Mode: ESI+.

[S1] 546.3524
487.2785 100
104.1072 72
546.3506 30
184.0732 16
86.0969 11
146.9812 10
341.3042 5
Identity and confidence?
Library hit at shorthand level: LPC 18:0 | C26H54NO7P | [M+Na]+. Elutes at 3.7 min. CE 25.
Peak formulas, by exact mass: 546.3506 precursor; 487.2785 C23H45NaO7P+ (loss of C3H9N); 341.3042 C21H41O3+; 146.9812 C2H5NaO4P+; 104.1072 C5H14NO+

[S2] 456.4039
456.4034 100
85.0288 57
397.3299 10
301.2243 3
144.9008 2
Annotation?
The ion is C27H54NO4+. Elutes at 3.7 min. CE 25.
Peak formulas, by exact mass: 456.4034 precursor; 85.0288 C4H5O2+

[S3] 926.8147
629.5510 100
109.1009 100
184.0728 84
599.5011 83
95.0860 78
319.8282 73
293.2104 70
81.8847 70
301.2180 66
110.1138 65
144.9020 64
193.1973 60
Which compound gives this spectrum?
Level 3: TG 56:5 | C59H104O6 | [M+NH4]+. Sum composition; the individual chains are not resolved. Elutes at 3.7 min. CE 25.
Peak formulas, by exact mass: 629.5510 C41H73O4+; 301.2180 C20H29O2+; 293.2104 C18H29O3+; 109.1009 C8H13+; 95.0860 C7H11+

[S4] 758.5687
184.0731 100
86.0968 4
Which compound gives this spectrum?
phosphatidylcholine; PC 34:2; C42H80NO8P; [M+H]+. Elutes at 3.7 min. CE 25.
Peak formulas, by exact mass: 184.0731 C5H15NO4P+

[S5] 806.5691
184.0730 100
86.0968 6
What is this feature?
PC 38:6, C46H80NO8P, [M+H]+; phosphatidylcholine by its class-specific fragments. Only the total of carbons and double bonds is known. Elutes at 3.7 min. CE 25.
Peak formulas, by exact mass: 184.0730 C5H15NO4P+; 86.0968 C5H12N+

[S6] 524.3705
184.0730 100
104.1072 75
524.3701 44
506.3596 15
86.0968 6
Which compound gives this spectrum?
Level 3: LPC 18:0 | C26H54NO7P | [M+H]+. Elutes at 3.7 min. CE 25.
Peak formulas, by exact mass: 524.3701 precursor; 506.3596 C26H53NO6P+ (loss of H2O); 184.0730 C5H15NO4P+; 104.1072 C5H14NO+; 86.0968 C5H12N+

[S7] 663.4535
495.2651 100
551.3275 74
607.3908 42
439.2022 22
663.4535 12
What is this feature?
Tris(2,4-di-tert-butylphenyl)phosphate, C42H63O4P, [M+H]+, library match (level 2). SMILES CC(C)(C)c1ccc(OP(=O)(Oc2ccc(C(C)(C)C)cc2C(C)(C)C)Oc2ccc(C(C)(C)C)cc2C(C)(C)C)c(C(C)(C)C)c1. Elutes at 3.7 min. CE 25.
Peak formulas, by exact mass: 663.4535 precursor; 607.3908 C38H56O4P+ (loss of C4H8); 551.3275 C34H48O4P+; 495.2651 C30H40O4P+; 439.2022 C26H32O4P+

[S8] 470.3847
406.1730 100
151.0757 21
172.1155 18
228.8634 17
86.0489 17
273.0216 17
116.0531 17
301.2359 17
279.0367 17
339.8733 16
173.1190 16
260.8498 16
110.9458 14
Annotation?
Not annotated. Elutes at 3.7 min. CE 25.

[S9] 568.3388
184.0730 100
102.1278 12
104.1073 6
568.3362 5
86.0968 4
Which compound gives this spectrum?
LPC 22:6, C30H50NO7P, [M+H]+; lysophosphatidylcholine by its class-specific fragments. Double-bond position and branching are not determined. Elutes at 3.8 min. CE 25.
Peak formulas, by exact mass: 568.3362 precursor; 184.0730 C5H15NO4P+; 104.1073 C5H14NO+; 102.1278 C6H16N+

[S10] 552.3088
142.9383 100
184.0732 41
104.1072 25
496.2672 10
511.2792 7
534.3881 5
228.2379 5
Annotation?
No confident match or formula. Elutes at 3.8 min. CE 25.

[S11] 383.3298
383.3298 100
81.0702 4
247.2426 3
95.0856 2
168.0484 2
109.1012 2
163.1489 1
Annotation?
The ion is C27H43O+. Elutes at 3.8 min. CE 25.
Peak formulas, by exact mass: 383.3298 precursor; 247.2426 C18H31+; 163.1489 C12H19+; 109.1012 C8H13+; 95.0856 C7H11+; 81.0702 C6H9+

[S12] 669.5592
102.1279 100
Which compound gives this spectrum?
Unknown. Elutes at 3.8 min. CE 25.

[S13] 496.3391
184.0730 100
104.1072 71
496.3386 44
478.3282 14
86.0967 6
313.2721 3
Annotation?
lysophosphatidylcholine; LPC 16:0; C24H50NO7P; [M+H]+. The spectrum gives chain length, not branching or attachment site. Elutes at 3.8 min. CE 25.
Peak formulas, by exact mass: 496.3386 precursor; 478.3282 C24H49NO6P+ (loss of H2O); 184.0730 C5H15NO4P+; 104.1072 C5H14NO+; 86.0967 C5H12N+

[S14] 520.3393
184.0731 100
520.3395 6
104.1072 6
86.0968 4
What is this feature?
lysophosphatidylcholine; LPC 18:2; C26H50NO7P; [M+H]+. Elutes at 3.8 min. CE 25.
Peak formulas, by exact mass: 520.3395 precursor; 184.0731 C5H15NO4P+; 104.1072 C5H14NO+; 86.0968 C5H12N+

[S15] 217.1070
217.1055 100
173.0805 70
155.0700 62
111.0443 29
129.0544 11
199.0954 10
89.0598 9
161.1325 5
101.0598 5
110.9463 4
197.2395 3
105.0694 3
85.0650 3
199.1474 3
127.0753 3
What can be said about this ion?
No annotation. Elutes at 3.8 min. CE 25.

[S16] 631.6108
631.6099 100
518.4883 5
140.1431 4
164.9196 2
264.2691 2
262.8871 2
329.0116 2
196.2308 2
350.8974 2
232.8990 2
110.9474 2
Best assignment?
Not annotated. Elutes at 3.8 min. CE 25.

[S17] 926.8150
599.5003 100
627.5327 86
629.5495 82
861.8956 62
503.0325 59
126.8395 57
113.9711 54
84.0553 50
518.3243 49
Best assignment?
Level 3: TG 56:5 | C59H104O6 | [M+NH4]+. Elutes at 3.8 min. CE 25.
Peak formulas, by exact mass: 629.5495 C41H73O4+

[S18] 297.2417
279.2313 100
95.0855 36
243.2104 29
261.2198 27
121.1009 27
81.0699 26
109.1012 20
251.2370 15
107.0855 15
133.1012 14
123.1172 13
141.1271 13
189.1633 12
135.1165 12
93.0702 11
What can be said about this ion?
The ion is C18H33O3+. Elutes at 3.8 min. CE 25.
Peak formulas, by exact mass: 279.2313 C18H31O2+ (loss of H2O); 251.2370 C17H31O+ (loss of CH2O2); 243.2104 C18H27+ (loss of 3 H2O); 141.1271 C9H17O+; 135.1165 C10H15+; 133.1012 C10H13+; 123.1172 C9H15+; 121.1009 C9H13+; 109.1012 C8H13+; 107.0855 C8H11+; 95.0855 C7H11+; 93.0702 C7H9+; 81.0699 C6H9+

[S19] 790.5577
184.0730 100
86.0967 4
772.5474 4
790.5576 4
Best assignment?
Ion C42H81NO10P+, likely [M+H]+ of C42H80NO10P; structure open. Elutes at 3.8 min. CE 25.
Peak formulas, by exact mass: 790.5576 precursor; 184.0730 C5H15NO4P+

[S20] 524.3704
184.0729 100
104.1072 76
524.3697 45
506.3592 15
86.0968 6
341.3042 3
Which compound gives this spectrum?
Level 3: LPC 18:0 | C26H54NO7P | [M+H]+. Branching and the place of the chain on the backbone are not determined. Elutes at 3.9 min. CE 25.
Peak formulas, by exact mass: 524.3697 precursor; 506.3592 C26H53NO6P+ (loss of H2O); 184.0729 C5H15NO4P+; 104.1072 C5H14NO+; 86.0968 C5H12N+

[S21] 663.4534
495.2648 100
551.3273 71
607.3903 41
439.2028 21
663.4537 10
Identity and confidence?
Neutral formula C42H63O4P ([M+H]+); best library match Tris(2,4-di-tert-butylphenyl)phosphate, SMILES CC(C)(C)c1cc(C(C)(C)C)ccc1OP(=O)(Oc1ccc(C(C)(C)C)cc1C(C)(C)C)Oc1ccc(C(C)(C)C)cc1C(C)(C)C. Elutes at 3.9 min. CE 25.
Peak formulas, by exact mass: 663.4537 precursor; 607.3903 C38H56O4P+ (loss of C4H8); 551.3273 C34H48O4P+; 495.2648 C30H40O4P+; 439.2028 C26H32O4P+

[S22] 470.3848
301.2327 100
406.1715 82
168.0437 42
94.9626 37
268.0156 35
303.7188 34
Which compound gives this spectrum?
Unassigned. Elutes at 3.9 min. CE 25.

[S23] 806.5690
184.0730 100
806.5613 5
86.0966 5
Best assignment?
Level 3: PC 38:6 | C46H80NO8P | [M+H]+. Elutes at 3.9 min. CE 25.
Peak formulas, by exact mass: 184.0730 C5H15NO4P+; 86.0966 C5H12N+

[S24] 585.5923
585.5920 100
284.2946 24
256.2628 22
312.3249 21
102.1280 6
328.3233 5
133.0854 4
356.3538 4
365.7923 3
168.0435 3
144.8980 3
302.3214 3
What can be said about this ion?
Unknown. Elutes at 3.9 min. CE 25.

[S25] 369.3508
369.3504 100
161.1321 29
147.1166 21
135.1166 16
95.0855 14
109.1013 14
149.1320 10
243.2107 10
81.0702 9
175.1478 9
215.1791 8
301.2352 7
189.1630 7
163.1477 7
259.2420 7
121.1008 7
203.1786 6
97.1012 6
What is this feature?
The ion is C27H45+. Elutes at 3.9 min. CE 25.
Peak formulas, by exact mass: 369.3504 precursor; 259.2420 C19H31+; 243.2107 C18H27+; 215.1791 C16H23+; 175.1478 C13H19+; 163.1477 C12H19+; 161.1321 C12H17+; 149.1320 C11H17+; 147.1166 C11H15+; 135.1166 C10H15+; 121.1008 C9H13+; 109.1013 C8H13+; 97.1012 C7H13+; 95.0855 C7H11+; 81.0702 C6H9+

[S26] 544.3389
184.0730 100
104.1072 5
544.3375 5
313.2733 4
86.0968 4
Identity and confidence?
lysophosphatidylcholine; LPC 20:4; C28H50NO7P; [M+H]+. Elutes at 3.9 min. CE 25.
Peak formulas, by exact mass: 544.3375 precursor; 313.2733 C19H37O3+; 184.0730 C5H15NO4P+; 104.1072 C5H14NO+

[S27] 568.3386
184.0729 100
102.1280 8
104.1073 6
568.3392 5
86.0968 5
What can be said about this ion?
[M+H]+ of LPC 22:6, C30H50NO7P (rule-based lipid annotation). Elutes at 3.9 min. CE 25.
Peak formulas, by exact mass: 568.3392 precursor; 184.0729 C5H15NO4P+; 104.1073 C5H14NO+; 102.1280 C6H16N+; 86.0968 C5H12N+

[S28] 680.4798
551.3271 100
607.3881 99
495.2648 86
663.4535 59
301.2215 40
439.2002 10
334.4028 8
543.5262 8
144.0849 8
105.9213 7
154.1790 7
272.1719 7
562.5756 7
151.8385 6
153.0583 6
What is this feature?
The ion is C42H67NO4P+. This ion alone may not settle the call. Elutes at 3.9 min. CE 25.
Peak formulas, by exact mass: 663.4535 C42H64O4P+ (loss of NH3); 551.3271 C34H48O4P+; 495.2648 C30H40O4P+

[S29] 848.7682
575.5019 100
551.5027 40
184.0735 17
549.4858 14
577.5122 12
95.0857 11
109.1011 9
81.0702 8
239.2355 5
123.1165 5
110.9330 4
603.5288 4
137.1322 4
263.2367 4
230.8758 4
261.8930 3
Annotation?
Lipid: TG 50:2 (C53H98O6, [M+NH4]+). Elutes at 3.9 min. CE 25.
Peak formulas, by exact mass: 575.5019 C37H67O4+; 551.5027 C35H67O4+; 123.1165 C9H15+; 109.1011 C8H13+; 95.0857 C7H11+; 81.0702 C6H9+

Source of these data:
Sample origin: Mus musculus
MS platform: Thermo Q Exactive Plus Orbitrap
Treatment: 24 h fasting then N-acetylcysteine
Material: liver
Time: 3 h NAC
Method: positive mode, reversed phase C18
Genotype: wild type
This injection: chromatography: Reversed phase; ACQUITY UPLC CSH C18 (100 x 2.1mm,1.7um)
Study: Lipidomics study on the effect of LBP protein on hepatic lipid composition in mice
